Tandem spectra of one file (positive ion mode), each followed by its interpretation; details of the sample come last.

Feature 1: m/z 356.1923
289.129	15 [C13H21O7+]
239.055	17
175.097	25 [C8H15O4+]
169.050	31 [C8H9O4+]
143.071	94 [C7H11O3+]
143.035	14 [C6H7O4+]
139.039	46 [C7H7O3+]
129.055	16 [C6H9O3+]
127.039	40 [C6H7O3+]
115.075	35 [C6H11O2+]
115.039	15 [C5H7O3+]
111.044	100 [C6H7O2+]
101.060	46 [C5H9O2+]
99.044	54 [C5H7O2+]
97.028	34 [C5H5O2+]
87.044	47 [C4H7O2+]
83.049	25 [C5H7O+]
75.044	43 [C3H7O2+]
Interpretation: C14H30NO9+; most likely C14H26O9 as [M+NH4]+. No structure assigned. Likely class: Organooxygen compounds. RT 3.0 min.

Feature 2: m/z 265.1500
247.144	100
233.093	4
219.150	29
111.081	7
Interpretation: No confident match or formula. RT 3.1 min.

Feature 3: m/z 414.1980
205.071	12 [C8H13O6+]
201.076	8 [C9H13O5+]
187.060	19 [C8H11O5+]
173.045	32 [C7H9O5+]
169.050	82 [C8H9O4+]
155.034	100 [C7H7O4+]
145.050	12 [C6H9O4+]
141.055	13 [C7H9O3+]
139.039	8 [C7H7O3+]
127.039	19 [C6H7O3+]
125.060	11 [C7H9O2+]
113.023	16 [C5H5O3+]
111.044	21 [C6H7O2+]
101.060	7 [C5H9O2+]
99.044	23 [C5H7O2+]
87.044	12 [C4H7O2+]
85.028	16 [C4H5O2+]
83.049	10 [C5H7O+]
Interpretation: C16H32NO11+; most likely C16H28O11 as [M+NH4]+. No structure assigned. Likely class: Organooxygen compounds. RT 3.1 min.

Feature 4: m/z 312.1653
245.102	43 [C11H17O6+]
231.087	47 [C10H15O6+]
227.091	15 [C11H15O5+]
213.076	60 [C10H13O5+]
195.065	21 [C10H11O4+]
183.065	14 [C9H11O4+]
181.050	29 [C9H9O4+]
171.065	39 [C8H11O4+]
169.050	14 [C8H9O4+]
153.055	32 [C8H9O3+]
143.070	12 [C7H11O3+]
139.039	53 [C7H7O3+]
127.039	100 [C6H7O3+]
121.028	18 [C7H5O2+]
111.044	23 [C6H7O2+]
93.034	20 [C6H5O+]
87.044	22 [C4H7O2+]
75.044	12 [C3H7O2+]
Interpretation: C12H26NO8+; most likely C12H22O8 as [M+NH4]+. No structure assigned. RT 3.1 min.

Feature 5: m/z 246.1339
214.108	92 [C10H16NO4+]
182.081	36 [C9H12NO3+]
164.071	58 [C9H10NO2+]
143.070	26 [C7H11O3+]
140.071	36 [C7H10NO2+]
131.070	23 [C6H11O3+]
128.071	47 [C6H10NO2+]
126.055	95 [C6H8NO2+]
125.060	11 [C7H9O2+]
122.060	17 [C7H8NO+]
111.044	34 [C6H7O2+]
110.060	100 [C6H8NO+]
99.044	41 [C5H7O2+]
98.060	22 [C5H8NO+]
96.044	10 [C5H6NO+]
89.060	14 [C4H9O2+]
85.029	43 [C4H5O2+]
83.049	22 [C5H7O+]
Interpretation: C11H20NO5+; most likely C11H19NO5 as [M+H]+. No structure assigned. RT 3.1 min.

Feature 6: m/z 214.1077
214.108	33 [C10H16NO4+ precursor]
182.083	44
164.071	34 [C9H10NO2+]
158.027	29
154.086	13 [C8H12NO2+]
143.071	21 [C7H11O3+]
141.001	55
140.071	24 [C7H10NO2+]
136.076	10 [C8H10NO+]
128.071	23 [C6H10NO2+]
126.055	70 [C6H8NO2+]
122.060	17 [C7H8NO+]
111.044	35 [C6H7O2+]
110.060	100 [C6H8NO+]
98.060	27 [C5H8NO+]
95.049	11 [C6H7O+]
83.049	29 [C5H7O+]
82.065	9 [C5H8N+]
Interpretation: Ion formula C10H16NO4+; adduct and structure open. RT 3.1 min.

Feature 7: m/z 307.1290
307.128	34 [C15H19N2O5+ precursor]
247.108	100 [C13H15N2O3+]
230.045	5 [C12H8NO4+]
116.071	18 [C5H10NO2+]
Interpretation: Ion formula C15H19N2O5+; adduct and structure open. RT 3.2 min.

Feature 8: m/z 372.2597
372.260	6 [C16H38NO8+ precursor]
327.201	76 [C14H31O8+]
283.175	6 [C12H27O7+]
239.149	6 [C10H23O6+]
221.139	4
177.112	26 [C8H17O4+]
133.086	93 [C6H13O3+]
89.060	100 [C4H9O2+]
Interpretation: C16H38NO8+; most likely C16H34O8 as [M+NH4]+. No structure assigned. Likely class: Organooxygen compounds. RT 3.2 min.
Structure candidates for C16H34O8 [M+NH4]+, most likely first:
CCOCCOCCOCCOCCOCCOCCOCCO, p=0.20
other, p=0.80

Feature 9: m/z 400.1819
239.055	5
205.071	14 [C8H13O6+]
187.061	18 [C8H11O5+]
173.045	100 [C7H9O5+]
155.034	11 [C7H7O4+]
145.050	24 [C6H9O4+]
141.019	6 [C6H5O4+]
129.055	5 [C6H9O3+]
127.039	17 [C6H7O3+]
117.055	12 [C5H9O3+]
113.023	30 [C5H5O3+]
111.044	16 [C6H7O2+]
103.039	18 [C4H7O3+]
99.044	13 [C5H7O2+]
99.008	5 [C4H3O3+]
87.044	78 [C4H7O2+]
85.029	39 [C4H5O2+]
83.049	7 [C5H7O+]
Interpretation: C15H30NO11+; most likely C15H26O11 as [M+NH4]+. No structure assigned. Likely class: Organooxygen compounds. RT 3.2 min.

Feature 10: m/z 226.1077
226.107	12 [C11H16NO4+ precursor]
208.097	7 [C11H14NO3+]
194.081	7 [C10H12NO3+]
166.087	5 [C9H12NO2+]
152.071	19 [C8H10NO2+]
134.060	7 [C8H8NO+]
127.075	19 [C7H11O2+]
126.092	100 [C7H12NO+]
109.065	40 [C7H9O+]
108.081	30 [C7H10N+]
91.054	4 [C7H7+]
81.070	5 [C6H9+]
Interpretation: Ion formula C11H16NO4+; adduct and structure open. RT 3.3 min.

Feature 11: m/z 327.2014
309.139	4
281.151	5
253.156	4
245.118	5
189.091	4
177.113	5 [C8H17O4+ from *CCOCCOCCOCCO]
133.086	51 [C6H13O3+ from *CCOCCOCCO]
107.086	4 [C8H11+]
98.984	5
89.060	100 [C4H9O2+ from *CCOCCO]
Interpretation: C14H30O8, seen as [M+H]+; assigned to heptaethylene glycol, OCCOCCOCCOCCOCCOCCOCCO. Likely class: Organooxygen compounds. RT 3.3 min.
Structure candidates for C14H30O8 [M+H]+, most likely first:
heptaethylene glycol, OCCOCCOCCOCCOCCOCCOCCO, p=0.92
other, p=0.08

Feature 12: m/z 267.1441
249.160	16
231.150	23
203.155	4
133.086	12 [C6H13O3+]
117.055	100 [C5H9O3+]
89.060	21 [C4H9O2+]
Interpretation: C11H23O7+; most likely C11H22O7 as [M+H]+. No structure assigned. Likely class: Carboxylic acids and derivatives. RT 3.3 min.
Structure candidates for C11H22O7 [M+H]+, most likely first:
COC(=O)COCCOCCOCCOCCO, p=0.22
other, p=0.78

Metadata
Study organism: Coral reef
Study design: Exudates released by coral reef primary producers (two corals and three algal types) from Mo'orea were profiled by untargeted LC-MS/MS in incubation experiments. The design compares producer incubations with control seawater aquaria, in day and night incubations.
This injection: material: seawater exudate (dissolved organic matter); setting: coral reef, Mo'orea (mesocosm incubation)
Data set: IIN - Coral Reef Metabolites Moorea
